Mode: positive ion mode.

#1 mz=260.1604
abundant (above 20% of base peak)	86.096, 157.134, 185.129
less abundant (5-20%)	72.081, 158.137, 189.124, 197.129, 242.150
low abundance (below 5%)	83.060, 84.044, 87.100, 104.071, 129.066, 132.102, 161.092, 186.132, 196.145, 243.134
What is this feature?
Likely formula C11H21N3O4 ([M+H]+, ion C11H22N3O4+). Estimated probability 0.95. Observed at 0.5 min.
Assigned peaks: 72.081 C4H10N+; 83.060 C4H7N2+; 86.096 C5H12N+; 157.134 C8H17N2O+; 185.129 C9H17N2O2+ (loss of C2H5NO2); 189.124 C8H17N2O3+ (loss of C3H5NO); 197.129 C10H17N2O2+ (loss of CH5NO2); 242.150 C11H20N3O3+ (loss of H2O); 243.134 C11H19N2O4+ (loss of NH3)

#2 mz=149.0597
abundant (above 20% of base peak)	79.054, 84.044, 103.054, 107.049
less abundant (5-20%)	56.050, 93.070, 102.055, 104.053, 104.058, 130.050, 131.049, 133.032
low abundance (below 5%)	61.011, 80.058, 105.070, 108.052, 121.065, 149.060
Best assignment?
Likely formula C9H8O2 ([M+H]+, ion C9H9O2+). Estimated probability 0.99. Observed at 0.5 min.
Assigned peaks: 79.054 C6H7+ (loss of C3H2O2); 93.070 C7H9+ (loss of C2O2); 103.054 C8H7+ (loss of CH2O2); 107.049 C7H7O+ (loss of C2H2O); 121.065 C8H9O+ (loss of CO); 131.049 C9H7O+ (loss of H2O); 149.060 C9H9O2+ precursor

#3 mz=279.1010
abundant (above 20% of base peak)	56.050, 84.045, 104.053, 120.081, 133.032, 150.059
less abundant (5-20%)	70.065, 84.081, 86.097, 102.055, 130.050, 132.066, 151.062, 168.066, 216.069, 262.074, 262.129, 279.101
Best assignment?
gamma-Glutamylmethionine, CSCCC(NC(=O)CCC(N)C(=O)O)C(=O)O; C10H18N2O5S, [M+H]+. No standard was run. Estimated probability 0.94. Observed at 0.5 min.
Structure candidates for C10H18N2O5S [M+H]+, most likely first: gamma-Glutamylmethionine, CSCCC(NC(=O)CCC(N)C(=O)O)C(=O)O 0.94; something else 0.06
Assigned peaks: 56.050 C3H6N+; 70.065 C4H8N+; 84.045 C4H6NO+; 84.081 C5H10N+; 86.097 C5H12N+; 102.055 C4H8NO2+ from *CCC(N)C(=O)O; 104.053 C4H10NS+; 120.081 C8H10N+; 130.050 C5H8NO3+ from *C(=O)CCC(N)C(=O)O; 132.066 C5H10NO3+ from *C(=O)CCC(N)C(=O)O; 133.032 C5H9O2S+ from *C(CCSC)C(=O)O; 150.059 C5H12NO2S+ from *NC(CCSC)C(=O)O; 168.066 C8H10NO3+; 216.069 C9H14NO3S+ (loss of CH5NO2); 262.074 C10H16NO5S+ (loss of NH3); 279.101 C10H19N2O5S+ precursor

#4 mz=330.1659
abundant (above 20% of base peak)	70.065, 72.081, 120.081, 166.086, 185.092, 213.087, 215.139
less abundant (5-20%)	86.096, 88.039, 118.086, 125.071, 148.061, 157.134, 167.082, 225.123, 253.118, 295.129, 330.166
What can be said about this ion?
Likely formula C14H23N3O6 ([M+H]+, ion C14H24N3O6+). Estimated probability 0.95. Observed at 0.5 min.
Structure candidates for C14H23N3O6 [M+H]+, most likely first: Asp-Pro-Val, CC(C)C(NC(=O)C1CCCN1C(=O)C(N)CC(=O)O)C(=O)O 0.26; Pro-Asp-Val, CC(C)C(NC(=O)C(CC(=O)O)NC(=O)C1CCCN1)C(=O)O 0.06; something else 0.68
Assigned peaks: 70.065 C4H8N+; 72.081 C4H10N+; 86.096 C5H12N+; 88.039 C3H6NO2+; 118.086 C5H12NO2+; 120.081 C8H10N+; 125.071 C6H9N2O+; 148.061 C5H10NO4+; 157.134 C8H17N2O+; 166.086 C9H12NO2+; 167.082 C8H11N2O2+; 185.092 C8H13N2O3+; 213.087 C9H13N2O4+; 215.139 C10H19N2O3+; 225.123 C11H17N2O3+; 253.118 C12H17N2O4+ (loss of C2H7NO2); 295.129 C14H19N2O5+ (loss of H2O + NH3); 330.166 C14H24N3O6+ precursor

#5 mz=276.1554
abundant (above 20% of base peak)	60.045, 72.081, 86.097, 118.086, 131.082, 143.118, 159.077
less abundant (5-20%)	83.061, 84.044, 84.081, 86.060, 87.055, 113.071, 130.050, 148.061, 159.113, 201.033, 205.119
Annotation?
Likely formula C11H21N3O5 ([M+H]+, ion C11H22N3O5+). Estimated probability 0.98. Observed at 0.4 min.
Structure candidates for C11H21N3O5 [M+H]+, most likely first: Ser-Ala-Val, CC(NC(=O)C(N)CO)C(=O)NC(C(=O)O)C(C)C 0.41; Ala-Ser-Val, CC(N)C(=O)NC(CO)C(=O)NC(C(=O)O)C(C)C 0.03; something else 0.56
Assigned peaks: 60.045 C2H6NO+; 72.081 C4H10N+; 83.061 C4H7N2+; 84.044 C4H6NO+; 84.081 C5H10N+; 86.060 C4H8NO+; 86.097 C5H12N+; 87.055 C3H7N2O+; 113.071 C5H9N2O+; 118.086 C5H12NO2+; 130.050 C5H8NO3+; 131.082 C5H11N2O2+; 143.118 C7H15N2O+; 148.061 C5H10NO4+; 159.077 C6H11N2O3+; 159.113 C7H15N2O2+; 205.119 C8H17N2O4+ (loss of C3H5NO)

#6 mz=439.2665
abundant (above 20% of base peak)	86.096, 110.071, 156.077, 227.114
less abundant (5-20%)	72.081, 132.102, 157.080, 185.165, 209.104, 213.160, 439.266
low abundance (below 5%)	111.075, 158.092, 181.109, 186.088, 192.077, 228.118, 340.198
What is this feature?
Likely formula C20H34N6O5 ([M+H]+, ion C20H35N6O5+). Estimated probability 0.99. Observed at 0.4 min.
Assigned peaks: 72.081 C4H10N+; 86.096 C5H12N+; 110.071 C5H8N3+; 132.102 C6H14NO2+; 156.077 C6H10N3O2+; 181.109 C8H13N4O+; 185.165 C10H21N2O+; 209.104 C9H13N4O2+; 213.160 C11H21N2O2+; 227.114 C9H15N4O3+; 439.266 C20H35N6O5+ precursor

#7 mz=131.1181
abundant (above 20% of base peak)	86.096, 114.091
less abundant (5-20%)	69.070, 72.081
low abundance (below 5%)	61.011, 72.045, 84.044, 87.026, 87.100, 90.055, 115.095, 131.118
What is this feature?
Composition C6H15N2O+; not identified further. Likely class: Carboxylic acids and derivatives. Estimated probability 1.00. Observed at 0.3 min.
Structure candidates for C6H14N2O [M+H]+, most likely first: N-(5-aminopentyl)formamide, NCCCCCNC=O 0.16; something else 0.84
Assigned peaks: 69.070 C5H9+ (loss of CH6N2O); 72.081 C4H10N+ (loss of C2H5NO); 86.096 C5H12N+ (loss of CH3NO); 114.091 C6H12NO+ (loss of NH3); 131.118 C6H15N2O+ precursor

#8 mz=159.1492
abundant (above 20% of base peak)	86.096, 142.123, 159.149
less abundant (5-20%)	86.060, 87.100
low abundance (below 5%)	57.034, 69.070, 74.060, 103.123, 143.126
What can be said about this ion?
C8H18N2O, seen as [M+H]+. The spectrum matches C3:0 Cadaverine, C(C)C(=O)NCCCCCN (MSI level 2). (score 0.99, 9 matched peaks). Observed at 0.3 min.
Assigned peaks: 57.034 C3H5O+; 69.070 C5H9+ (loss of C3H10N2O); 74.060 C3H8NO+ (loss of C5H11N); 86.060 C4H8NO+ from *CNC(=O)CC; 86.096 C5H12N+ from *CCCCCN; 103.123 C5H15N2+ from *NCCCCCN; 142.123 C8H16NO+ (loss of NH3); 159.149 C8H19N2O+ precursor

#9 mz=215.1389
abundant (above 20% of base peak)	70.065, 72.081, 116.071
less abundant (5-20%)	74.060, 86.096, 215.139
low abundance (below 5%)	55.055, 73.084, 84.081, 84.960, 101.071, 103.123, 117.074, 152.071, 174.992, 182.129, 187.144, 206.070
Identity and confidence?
Putatively Valylproline (C10H18N2O3, [M+H]+): CC(C)C(N)C(=O)N1CCCC1C(=O)O. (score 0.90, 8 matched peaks). Observed at 0.4 min.
Assigned peaks: 55.055 C4H7+; 70.065 C4H8N+ pyrrolinium (proline/pyrrolidine immonium); 72.081 C4H10N+ valine immonium; 74.060 C3H8NO+; 84.081 C5H10N+; 86.096 C5H12N+; 116.071 C5H10NO2+ from *N1CCCC1C(=O)O; 152.071 C8H10NO2+ (loss of C2H9NO); 215.139 C10H19N2O3+ precursor

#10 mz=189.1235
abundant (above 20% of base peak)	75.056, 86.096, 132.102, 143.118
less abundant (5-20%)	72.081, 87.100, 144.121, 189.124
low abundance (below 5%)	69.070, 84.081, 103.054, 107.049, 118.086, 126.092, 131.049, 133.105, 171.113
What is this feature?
Likely formula C8H16N2O3 ([M+H]+, ion C8H17N2O3+). Likely class: Carboxylic acids and derivatives. Estimated probability 0.96. Observed at 0.6 min.
Structure candidates for C8H16N2O3 [M+H]+, most likely first: Gly-Ile, CCC(C)C(NC(=O)CN)C(=O)O 0.15; Gly-Leu, CC(C)CC(NC(=O)CN)C(=O)O 0.12; something else 0.73
Assigned peaks: 69.070 C5H9+; 72.081 C4H10N+; 75.056 C2H7N2O+; 86.096 C5H12N+; 132.102 C6H14NO2+ (loss of C2H3NO); 143.118 C7H15N2O+ (loss of CH2O2); 189.124 C8H17N2O3+ precursor

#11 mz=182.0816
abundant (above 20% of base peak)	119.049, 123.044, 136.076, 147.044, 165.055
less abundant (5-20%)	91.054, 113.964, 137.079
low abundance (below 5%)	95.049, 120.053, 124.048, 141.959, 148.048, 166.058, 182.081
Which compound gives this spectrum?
Level 2: Tyrosine | C9H11NO3 | [M+H]+ | OC(=O)C(N)Cc1ccc(O)cc1. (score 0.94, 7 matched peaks). Observed at 0.3 min.
Assigned peaks: 91.054 C7H7+ (loss of C2H5NO3); 95.049 C6H7O+ (loss of C3H5NO2); 119.049 C8H7O+ (loss of CH5NO2); 123.044 C7H7O2+ (loss of C2H5NO); 136.076 C8H10NO+ (loss of CH2O2); 147.044 C9H7O2+ (loss of H2O + NH3); 165.055 C9H9O3+ (loss of NH3); 182.081 C9H12NO3+ precursor

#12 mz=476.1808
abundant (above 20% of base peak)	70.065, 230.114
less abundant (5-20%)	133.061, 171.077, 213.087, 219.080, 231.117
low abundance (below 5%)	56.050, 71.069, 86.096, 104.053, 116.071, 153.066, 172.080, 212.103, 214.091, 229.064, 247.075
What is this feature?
Composition C18H30N5O8S+; not identified further. Likely class: Carboxylic acids and derivatives. Estimated probability 0.99. Observed at 0.5 min.
Assigned peaks: 70.065 C4H8N+; 133.061 C4H9N2O3+; 171.077 C7H11N2O3+; 213.087 C9H13N2O4+; 230.114 C9H16N3O4+

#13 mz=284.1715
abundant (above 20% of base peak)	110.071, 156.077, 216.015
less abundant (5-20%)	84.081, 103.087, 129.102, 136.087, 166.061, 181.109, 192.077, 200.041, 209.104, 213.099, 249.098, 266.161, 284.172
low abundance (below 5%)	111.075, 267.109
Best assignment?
Likely formula C12H21N5O3 ([M+H]+, ion C12H22N5O3+). Likely class: Carboxylic acids and derivatives. Estimated probability 0.94. Observed at 0.2 min.
Structure candidates for C12H21N5O3 [M+H]+, most likely first: Histidinyl-Lysine, NCCCCC(NC(=O)C(N)Cc1c[nH]cn1)C(=O)O 0.19; something else 0.81
Assigned peaks: 84.081 C5H10N+; 103.087 C4H11N2O+; 110.071 C5H8N3+; 129.102 C6H13N2O+; 136.087 C7H10N3+; 156.077 C6H10N3O2+; 166.061 C7H8N3O2+; 181.109 C8H13N4O+; 192.077 C9H10N3O2+ (loss of C3H12N2O); 209.104 C9H13N4O2+ (loss of C3H9NO); 213.099 C8H13N4O3+ (loss of C4H9N); 266.161 C12H20N5O2+ (loss of H2O); 284.172 C12H22N5O3+ precursor

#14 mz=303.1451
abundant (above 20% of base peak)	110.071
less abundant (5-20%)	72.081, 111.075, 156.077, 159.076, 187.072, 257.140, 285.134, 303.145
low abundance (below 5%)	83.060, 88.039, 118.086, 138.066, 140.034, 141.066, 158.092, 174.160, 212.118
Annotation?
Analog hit: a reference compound | O=C(Cc1ccccc1)NC(Cc1cnc[nH]1)C(=O)O | [M+H]+ | delta +29.0265 | +CH3N. So [M+H]+ of C15H18N4O3. The formula is firmer than the structure. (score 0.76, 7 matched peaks). Observed at 0.4 min.
Assigned peaks: 83.060 C4H7N2+; 110.071 C5H8N3+; 156.077 C6H10N3O2+; 257.140 C14H17N4O+ (loss of CH2O2); 285.134 C15H17N4O2+ (loss of H2O); 303.145 C15H19N4O3+ precursor

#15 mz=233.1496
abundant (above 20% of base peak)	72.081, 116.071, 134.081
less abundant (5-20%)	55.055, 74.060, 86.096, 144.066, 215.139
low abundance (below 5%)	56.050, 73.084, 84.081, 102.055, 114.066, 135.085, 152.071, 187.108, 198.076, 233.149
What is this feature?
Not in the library, but it fragments like Val-Glu (CC(C)C(N)C(=O)NC(CCC(=O)O)C(=O)O) offset by -13.9793 = +H2 -O. Ion C10H21N2O4+, neutral C10H20N2O4. Reads as a carbonyl reduced to CH2. The link is tentative. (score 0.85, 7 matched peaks). Observed at 0.5 min.
Assigned peaks: 55.055 C4H7+; 72.081 C4H10N+; 102.055 C4H8NO2+; 116.071 C5H10NO2+; 134.081 C5H12NO3+ (loss of C5H9NO); 233.149 C10H21N2O4+ precursor

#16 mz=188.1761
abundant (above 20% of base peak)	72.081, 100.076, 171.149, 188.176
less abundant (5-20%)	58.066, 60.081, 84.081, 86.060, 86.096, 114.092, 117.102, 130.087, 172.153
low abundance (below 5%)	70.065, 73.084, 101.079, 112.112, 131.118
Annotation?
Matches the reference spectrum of N1-Acetylspermidine. Formula C9H21N3O, ion [M+H]+, structure CC(=O)NCCCNCCCCN. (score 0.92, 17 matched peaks). Observed at 0.2 min.
Assigned peaks: 58.066 C3H8N+; 70.065 C4H8N+; 72.081 C4H10N+ from *CCCCN; 84.081 C5H10N+; 86.096 C5H12N+; 100.076 C5H10NO+ from *CCCNC(C)=O; 112.112 C7H14N+ (loss of C2H8N2O); 114.092 C6H12NO+ (loss of C3H10N2); 117.102 C5H13N2O+ from *NCCCNC(C)=O; 131.118 C6H15N2O+ from *CNCCCNC(C)=O; 171.149 C9H19N2O+ (loss of NH3); 188.176 C9H22N3O+ precursor

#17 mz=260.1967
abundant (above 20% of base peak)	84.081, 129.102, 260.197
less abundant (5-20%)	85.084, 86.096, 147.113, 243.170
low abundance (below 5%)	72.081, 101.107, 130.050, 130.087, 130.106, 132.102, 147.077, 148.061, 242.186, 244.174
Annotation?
Level 2: H-Lys-Leu-OH | C12H25N3O3 | [M+H]+ | CC(C)CC(NC(=O)C(N)CCCCN)C(=O)O Alternative with the same formula: Lysyl-Isoleucine (CCC(C)C(NC(=O)C(N)CCCCN)C(=O)O). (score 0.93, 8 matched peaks). Observed at 0.3 min.
Assigned peaks: 84.081 C5H10N+; 86.096 C5H12N+; 101.107 C5H13N2+; 129.102 C6H13N2O+; 130.050 C5H8NO3+; 130.087 C6H12NO2+; 132.102 C6H14NO2+; 147.077 C5H11N2O3+; 147.113 C6H15N2O2+; 242.186 C12H24N3O2+ (loss of H2O); 243.170 C12H23N2O3+ (loss of NH3); 260.197 C12H26N3O3+ precursor

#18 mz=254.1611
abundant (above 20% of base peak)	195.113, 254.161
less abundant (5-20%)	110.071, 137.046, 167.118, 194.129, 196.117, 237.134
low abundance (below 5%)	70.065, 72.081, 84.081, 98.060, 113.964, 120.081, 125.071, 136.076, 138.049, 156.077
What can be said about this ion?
Composition C11H20N5O2+; not identified further. Likely class: Carboxylic acids and derivatives. Estimated probability 1.00. Observed at 0.4 min.
Assigned peaks: 110.071 C5H8N3+; 120.081 C8H10N+; 137.046 C5H5N4O+; 167.118 C9H15N2O+ (loss of C2H5N3O); 194.129 C10H16N3O+ (loss of CH4N2O); 195.113 C10H15N2O2+ (loss of CH5N3); 237.134 C11H17N4O2+ (loss of NH3); 254.161 C11H20N5O2+ precursor

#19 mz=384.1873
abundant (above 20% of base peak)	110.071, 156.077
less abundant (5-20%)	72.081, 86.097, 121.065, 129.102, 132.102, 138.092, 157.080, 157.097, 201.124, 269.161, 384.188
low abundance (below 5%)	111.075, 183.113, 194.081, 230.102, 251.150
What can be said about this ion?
Likely formula C16H25N5O6 ([M+H]+, ion C16H26N5O6+). Estimated probability 0.94. Observed at 0.3 min.
Assigned peaks: 72.081 C4H10N+; 86.097 C5H12N+; 110.071 C5H8N3+; 121.065 C8H9O+; 129.102 C6H13N2O+; 132.102 C6H14NO2+; 138.092 C8H12NO+; 156.077 C6H10N3O2+; 157.097 C7H13N2O2+; 201.124 C9H17N2O3+; 230.102 C10H16NO5+; 251.150 C12H19N4O2+; 269.161 C12H21N4O3+; 384.188 C16H26N5O6+ precursor

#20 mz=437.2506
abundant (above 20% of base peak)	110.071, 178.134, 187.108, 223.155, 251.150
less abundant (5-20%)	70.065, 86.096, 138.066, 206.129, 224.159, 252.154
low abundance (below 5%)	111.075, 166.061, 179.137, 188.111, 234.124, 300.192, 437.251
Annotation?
Likely formula C20H32N6O5 ([M+H]+, ion C20H33N6O5+). Likely class: Polypeptides. Estimated probability 0.98. Observed at 0.5 min.
Structure candidates for C20H32N6O5 [M+H]+, most likely first: CCC(C)C(NC(=O)C(N)Cc1cnc[nH]1)C(=O)N1CCCC1C(=O)NC(C)C(=O)O (in silico) 0.09; CC(C)CC(NC(=O)C(N)Cc1cnc[nH]1)C(=O)N1CCCC1C(=O)NC(C)C(=O)O (in silico) 0.04; something else 0.87
Assigned peaks: 70.065 C4H8N+; 86.096 C5H12N+; 110.071 C5H8N3+; 138.066 C6H8N3O+; 166.061 C7H8N3O2+; 178.134 C10H16N3+; 187.108 C8H15N2O3+; 206.129 C11H16N3O+; 223.155 C11H19N4O+; 251.150 C12H19N4O2+; 437.251 C20H33N6O5+ precursor

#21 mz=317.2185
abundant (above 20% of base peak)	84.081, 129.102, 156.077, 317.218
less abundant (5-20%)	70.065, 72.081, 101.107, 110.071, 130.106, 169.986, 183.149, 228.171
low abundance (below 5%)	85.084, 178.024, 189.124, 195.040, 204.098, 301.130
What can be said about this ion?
Likely formula C14H28N4O4 ([M+H]+, ion C14H29N4O4+). Estimated probability 0.99. Observed at 0.3 min.
Structure candidates for C14H28N4O4 [M+H]+, most likely first: Lys-Val-Ala, CC(NC(=O)C(NC(=O)C(N)CCCCN)C(C)C)C(=O)O 0.46; something else 0.54
Assigned peaks: 70.065 C4H8N+; 72.081 C4H10N+; 84.081 C5H10N+; 101.107 C5H13N2+; 110.071 C5H8N3+; 129.102 C6H13N2O+; 156.077 C6H10N3O2+; 183.149 C10H19N2O+; 228.171 C11H22N3O2+ (loss of C3H7NO2); 317.218 C14H29N4O4+ precursor

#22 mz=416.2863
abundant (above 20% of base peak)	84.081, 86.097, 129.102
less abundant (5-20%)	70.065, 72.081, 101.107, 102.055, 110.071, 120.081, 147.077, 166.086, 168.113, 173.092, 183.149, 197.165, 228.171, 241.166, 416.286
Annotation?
Likely formula C19H37N5O5 ([M+H]+, ion C19H38N5O5+). Estimated probability 0.93. Observed at 0.5 min.
Structure candidates for C19H37N5O5 [M+H]+, most likely first: CC(NC(=O)C(NC(=O)C(NC(=O)C(N)CCCCN)C(C)C)C(C)C)C(=O)O (in silico) 0.19; something else 0.81
Assigned peaks: 70.065 C4H8N+; 72.081 C4H10N+; 84.081 C5H10N+; 86.097 C5H12N+; 101.107 C5H13N2+; 102.055 C4H8NO2+; 110.071 C5H8N3+; 120.081 C8H10N+; 129.102 C6H13N2O+; 147.077 C5H11N2O3+; 166.086 C9H12NO2+; 168.113 C8H14N3O+; 173.092 C7H13N2O3+; 183.149 C10H19N2O+; 197.165 C11H21N2O+; 228.171 C11H22N3O2+; 241.166 C11H21N4O2+; 416.286 C19H38N5O5+ precursor

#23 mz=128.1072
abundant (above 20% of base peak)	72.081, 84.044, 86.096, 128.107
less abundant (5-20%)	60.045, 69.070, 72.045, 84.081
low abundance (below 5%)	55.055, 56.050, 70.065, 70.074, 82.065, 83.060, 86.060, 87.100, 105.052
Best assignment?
Composition C7H14NO+; not identified further. Estimated probability 0.97. Observed at 0.3 min.
Assigned peaks: 60.045 C2H6NO+ (loss of C5H8); 69.070 C5H9+ (loss of C2H5NO); 72.045 C3H6NO+ (loss of C4H8); 72.081 C4H10N+ (loss of C3H4O); 82.065 C5H8N+ (loss of C2H6O); 84.044 C4H6NO+ (loss of C3H8); 84.081 C5H10N+ (loss of C2H4O); 86.096 C5H12N+ (loss of C2H2O); 128.107 C7H14NO+ precursor

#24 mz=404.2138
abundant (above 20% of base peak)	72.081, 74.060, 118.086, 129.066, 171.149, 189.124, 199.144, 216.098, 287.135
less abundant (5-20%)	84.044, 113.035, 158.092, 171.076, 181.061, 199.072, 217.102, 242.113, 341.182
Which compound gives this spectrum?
Likely formula C16H29N5O7 ([M+H]+, ion C16H30N5O7+). Likely class: Carboxylic acids and derivatives. Estimated probability 0.97. Observed at 0.5 min.
Structure candidates for C16H29N5O7 [M+H]+, most likely first: CC(NC(=O)C(CC(N)=O)NC(=O)C(N)C(C)O)C(=O)NC(C(=O)O)C(C)C (in silico) 0.20; something else 0.80
Assigned peaks: 72.081 C4H10N+; 74.060 C3H8NO+; 84.044 C4H6NO+; 113.035 C4H5N2O2+; 118.086 C5H12NO2+; 129.066 C5H9N2O2+; 158.092 C6H12N3O2+; 171.076 C7H11N2O3+; 171.149 C9H19N2O+; 181.061 C8H9N2O3+; 189.124 C8H17N2O3+; 199.072 C8H11N2O4+; 199.144 C10H19N2O2+; 216.098 C8H14N3O4+; 242.113 C10H16N3O4+; 287.135 C11H19N4O5+; 341.182 C15H25N4O5+ (loss of CH5NO2)

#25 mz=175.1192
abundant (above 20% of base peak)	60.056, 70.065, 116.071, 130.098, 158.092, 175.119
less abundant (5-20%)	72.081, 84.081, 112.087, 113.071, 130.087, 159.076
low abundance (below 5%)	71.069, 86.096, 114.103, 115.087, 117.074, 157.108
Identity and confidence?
[M+H]+ of Arginine (C6H14N4O2); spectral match. N=C(N)NCCCC(N)C(=O)O. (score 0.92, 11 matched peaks). Observed at 0.2 min.
Assigned peaks: 70.065 C4H8N+; 72.081 C4H10N+; 112.087 C5H10N3+ (loss of CH5NO2); 113.071 C5H9N2O+ (loss of CH6N2O); 114.103 C5H12N3+ (loss of CH3NO2); 115.087 C5H11N2O+ (loss of CH4N2O); 116.071 C5H10NO2+ from *CCCC(N)C(=O)O; 130.098 C5H12N3O+ (loss of CH3NO); 157.108 C6H13N4O+ (loss of H2O); 158.092 C6H12N3O2+ (loss of NH3); 175.119 C6H15N4O2+ precursor

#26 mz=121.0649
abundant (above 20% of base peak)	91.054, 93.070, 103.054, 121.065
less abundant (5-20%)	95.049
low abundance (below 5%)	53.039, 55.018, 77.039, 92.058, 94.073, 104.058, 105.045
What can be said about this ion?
Composition C8H9O+; not identified further. Estimated probability 1.00. Observed at 0.4 min.
Assigned peaks: 53.039 C4H5+ (loss of C4H4O); 77.039 C6H5+ (loss of C2H4O); 91.054 C7H7+ (loss of CH2O); 93.070 C7H9+ (loss of CO); 95.049 C6H7O+ (loss of C2H2); 103.054 C8H7+ (loss of H2O); 121.065 C8H9O+ precursor

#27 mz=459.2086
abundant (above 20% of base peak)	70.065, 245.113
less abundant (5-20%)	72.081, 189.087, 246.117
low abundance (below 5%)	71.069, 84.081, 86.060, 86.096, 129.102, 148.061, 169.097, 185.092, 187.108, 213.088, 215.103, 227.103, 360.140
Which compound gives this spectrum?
Composition C19H31N4O9+; not identified further. Estimated probability 1.00. Observed at 0.4 min.
Assigned peaks: 70.065 C4H8N+; 72.081 C4H10N+; 189.087 C7H13N2O4+; 245.113 C10H17N2O5+

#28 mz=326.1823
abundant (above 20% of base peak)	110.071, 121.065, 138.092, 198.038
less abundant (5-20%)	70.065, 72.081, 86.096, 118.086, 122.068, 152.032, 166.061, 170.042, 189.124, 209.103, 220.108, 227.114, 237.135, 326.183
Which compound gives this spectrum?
Likely formula C14H23N5O4 ([M+H]+, ion C14H24N5O4+). Estimated probability 0.97. Observed at 0.3 min.
Assigned peaks: 70.065 C4H8N+; 72.081 C4H10N+; 86.096 C5H12N+; 110.071 C5H8N3+; 118.086 C5H12NO2+; 121.065 C8H9O+; 138.092 C8H12NO+; 166.061 C7H8N3O2+; 189.124 C8H17N2O3+; 198.038 C6H6N4O4+•; 209.103 C9H13N4O2+; 220.108 C11H14N3O2+; 227.114 C9H15N4O3+ (loss of C5H9NO); 237.135 C11H17N4O2+ (loss of C3H7NO2); 326.183 C14H24N5O4+ precursor

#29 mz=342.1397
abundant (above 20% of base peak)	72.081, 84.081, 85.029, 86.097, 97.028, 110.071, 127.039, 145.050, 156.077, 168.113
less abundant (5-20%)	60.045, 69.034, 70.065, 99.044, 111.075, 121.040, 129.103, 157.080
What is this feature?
Composition C12H24NO10+; not identified further. Estimated probability 1.00. Observed at 0.3 min.
Assigned peaks: 69.034 C4H5O+; 85.029 C4H5O2+; 97.028 C5H5O2+; 99.044 C5H7O2+; 127.039 C6H7O3+; 145.050 C6H9O4+

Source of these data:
Organism or sample type: Homo sapiens
Mass spectrometer: Q Exactive
Preparation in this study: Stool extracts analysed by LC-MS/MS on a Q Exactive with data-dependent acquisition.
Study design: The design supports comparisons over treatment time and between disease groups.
Time: week 2
Material: feces
Clinical group: Crohn's disease
Title: Untargeted Metabolomics Samples UCSD
Keywords: untargeted metabolomics, LCMS
MassIVE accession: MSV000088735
